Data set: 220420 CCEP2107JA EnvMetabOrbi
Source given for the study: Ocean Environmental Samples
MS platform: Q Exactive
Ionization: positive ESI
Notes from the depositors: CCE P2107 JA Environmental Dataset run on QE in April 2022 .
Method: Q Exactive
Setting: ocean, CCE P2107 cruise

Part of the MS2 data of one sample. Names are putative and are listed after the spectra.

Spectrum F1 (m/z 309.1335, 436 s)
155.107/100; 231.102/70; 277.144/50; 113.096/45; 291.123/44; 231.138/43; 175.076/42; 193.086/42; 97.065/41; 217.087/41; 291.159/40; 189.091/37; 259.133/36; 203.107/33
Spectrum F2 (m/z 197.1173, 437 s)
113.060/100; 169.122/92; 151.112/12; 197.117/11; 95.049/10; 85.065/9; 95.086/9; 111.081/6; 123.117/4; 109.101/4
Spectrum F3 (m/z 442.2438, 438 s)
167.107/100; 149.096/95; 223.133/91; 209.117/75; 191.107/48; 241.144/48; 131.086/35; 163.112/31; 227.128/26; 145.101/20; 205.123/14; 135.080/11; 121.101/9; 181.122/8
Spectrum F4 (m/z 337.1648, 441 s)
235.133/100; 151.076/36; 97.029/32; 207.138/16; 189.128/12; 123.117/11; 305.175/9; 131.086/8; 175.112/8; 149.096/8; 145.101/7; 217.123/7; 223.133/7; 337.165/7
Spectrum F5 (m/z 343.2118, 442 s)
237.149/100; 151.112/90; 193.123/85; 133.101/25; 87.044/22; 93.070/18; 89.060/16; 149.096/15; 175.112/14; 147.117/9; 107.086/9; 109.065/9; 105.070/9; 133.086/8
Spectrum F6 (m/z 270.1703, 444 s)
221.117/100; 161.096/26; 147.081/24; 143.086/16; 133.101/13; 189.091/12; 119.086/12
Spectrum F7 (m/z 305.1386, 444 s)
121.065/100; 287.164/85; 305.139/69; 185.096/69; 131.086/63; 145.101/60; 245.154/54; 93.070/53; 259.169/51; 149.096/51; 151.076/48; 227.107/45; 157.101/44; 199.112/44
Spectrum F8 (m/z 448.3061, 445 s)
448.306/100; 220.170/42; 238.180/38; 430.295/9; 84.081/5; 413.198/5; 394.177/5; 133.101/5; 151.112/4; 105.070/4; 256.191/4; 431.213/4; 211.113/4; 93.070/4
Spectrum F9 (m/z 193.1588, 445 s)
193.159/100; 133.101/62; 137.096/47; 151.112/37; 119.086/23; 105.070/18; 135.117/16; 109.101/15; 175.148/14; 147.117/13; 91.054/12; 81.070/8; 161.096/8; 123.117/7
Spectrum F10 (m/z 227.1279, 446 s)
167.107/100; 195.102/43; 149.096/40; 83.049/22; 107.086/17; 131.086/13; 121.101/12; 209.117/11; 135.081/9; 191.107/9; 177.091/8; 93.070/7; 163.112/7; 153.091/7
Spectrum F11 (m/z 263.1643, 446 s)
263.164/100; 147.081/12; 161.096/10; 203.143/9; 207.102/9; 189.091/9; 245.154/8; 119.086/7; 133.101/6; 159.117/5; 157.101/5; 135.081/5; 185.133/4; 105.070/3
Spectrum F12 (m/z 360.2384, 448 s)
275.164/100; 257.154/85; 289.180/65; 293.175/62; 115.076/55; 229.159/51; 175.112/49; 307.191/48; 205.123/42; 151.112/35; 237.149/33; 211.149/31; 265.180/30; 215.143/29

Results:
F1 (309.1335): Ion C16H21O6+, likely [M+H]+ of C16H20O6; structure open. Estimated probability 0.83.
Fragment ions: 97.065 C6H9O+; 113.096 C7H13O+; 155.107 C9H15O2+; 175.076 C11H11O2+; 189.091 C12H13O2+; 193.086 C11H13O3+; 203.107 C13H15O2+; 217.087 C13H13O3+; 231.102 C14H15O3+; 231.138 C15H19O2+; 291.123 C16H19O5+
F2 (197.1173): The ion is C11H17O3+.
Fragment ions: 85.065 C5H9O+; 95.049 C6H7O+; 95.086 C7H11+; 109.101 C8H13+; 111.081 C7H11O+; 113.060 C6H9O2+; 123.117 C9H15+; 151.112 C10H15O+; 169.122 C10H17O2+; 197.117 precursor
F3 (442.2438): Ion C22H36NO8+, likely [M+NH4]+ of C22H32O8; structure open. Estimated probability 0.99.
Fragment ions: 121.101 C9H13+; 135.080 C9H11O+; 163.112 C11H15O+; 167.107 C10H15O2+; 181.122 C11H17O2+; 191.107 C12H15O2+; 205.123 C13H17O2+; 209.117 C12H17O3+; 223.133 C13H19O3+; 227.128 C12H19O4+; 241.144 C13H21O4+
F4 (337.1648): The ion is C18H25O6+. Estimated probability 0.98.
Fragment ions: 97.029 C5H5O2+; 123.117 C9H15+; 151.076 C9H11O2+; 175.112 C12H15O+; 189.128 C13H17O+; 207.138 C13H19O2+; 217.123 C14H17O2+; 223.133 C13H19O3+; 235.133 C14H19O3+; 337.165 precursor
F5 (343.2118): Ion C18H31O6+, likely [M+H]+ of C18H30O6; structure open. Estimated probability 0.99.
Candidates for C18H30O6 [M+H]+, with the chance of each: 0.10 CCC=CCC1C(=O)CCC1CC(=O)OCCOCCOCCO (in silico); 0.90 none of these
Fragment ions: 87.044 C4H7O2+; 89.060 C4H9O2+; 93.070 C7H9+; 105.070 C8H9+; 107.086 C8H11+; 109.065 C7H9O+; 147.117 C11H15+; 151.112 C10H15O+; 175.112 C12H15O+; 193.123 C12H17O2+; 237.149 C14H21O3+
F6 (270.1703): The ion is C14H24NO4+. Estimated probability 1.00.
Fragment ions: 119.086 C9H11+; 143.086 C11H11+; 147.081 C10H11O+; 161.096 C11H13O+; 189.091 C12H13O2+; 221.117 C13H17O3+
F7 (305.1386): The ion is C17H21O5+. Estimated probability 1.00.
Fragment ions: 93.070 C7H9+; 121.065 C8H9O+; 151.076 C9H11O2+; 157.101 C12H13+; 185.096 C13H13O+; 199.112 C14H15O+; 227.107 C15H15O2+; 305.139 precursor
F8 (448.3061): The ion is C26H42NO5+.
Fragment ions: 84.081 C5H10N+; 93.070 C7H9+; 105.070 C8H9+; 151.112 C10H15O+; 211.113 C15H15O+; 220.170 C14H22NO+; 238.180 C14H24NO2+; 256.191 C14H26NO3+; 430.295 C26H40NO4+; 448.306 precursor
F9 (193.1588): The ion is C13H21O+. Estimated probability 1.00.
Fragment ions: 81.070 C6H9+; 91.054 C7H7+; 105.070 C8H9+; 109.101 C8H13+; 119.086 C9H11+; 123.117 C9H15+; 135.117 C10H15+; 137.096 C9H13O+; 147.117 C11H15+; 151.112 C10H15O+; 175.148 C13H19+; 193.159 precursor
F10 (227.1279): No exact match. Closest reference: Methyl jasmonate, CCC=CCC1C(=O)CCC1CC(=O)OC ([M+H]+ 225.1485), shifted by +1.9793 (+O -CH2). So [M+H]+ of C12H18O4. The formula is firmer than the structure.
Fragment ions: 83.049 C5H7O+; 93.070 C7H9+; 107.086 C8H11+; 121.101 C9H13+; 135.081 C9H11O+; 153.091 C9H13O2+; 163.112 C11H15O+; 167.107 C10H15O2+; 177.091 C11H13O2+; 191.107 C12H15O2+; 195.102 C11H15O3+; 209.117 C12H17O3+
F11 (263.1643): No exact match. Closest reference: Terrecyclic Acid, C=C1C(=O)CC2C3CCC(C(=O)O)C12CC3(C)C ([M+H]+ 249.1485), shifted by +14.0157 (+CH2). So [M+H]+ of C16H22O3. The link is tentative.
Fragment ions: 105.070 C8H9+; 119.086 C9H11+; 147.081 C10H11O+; 157.101 C12H13+; 159.117 C12H15+; 161.096 C11H13O+; 185.133 C14H17+; 189.091 C12H13O2+; 203.143 C14H19O+; 207.102 C12H15O3+; 245.154 C16H21O2+; 263.164 precursor
F12 (360.2384): Ion C18H34NO6+, likely [M+NH4]+ of C18H30O6; structure open.
Fragment ions: 115.076 C6H11O2+; 151.112 C10H15O+; 175.112 C12H15O+; 211.149 C16H19+; 215.143 C15H19O+; 229.159 C16H21O+; 257.154 C17H21O2+; 265.180 C16H25O3+; 275.164 C17H23O3+; 289.180 C18H25O3+; 293.175 C17H25O4+; 307.191 C18H27O4+
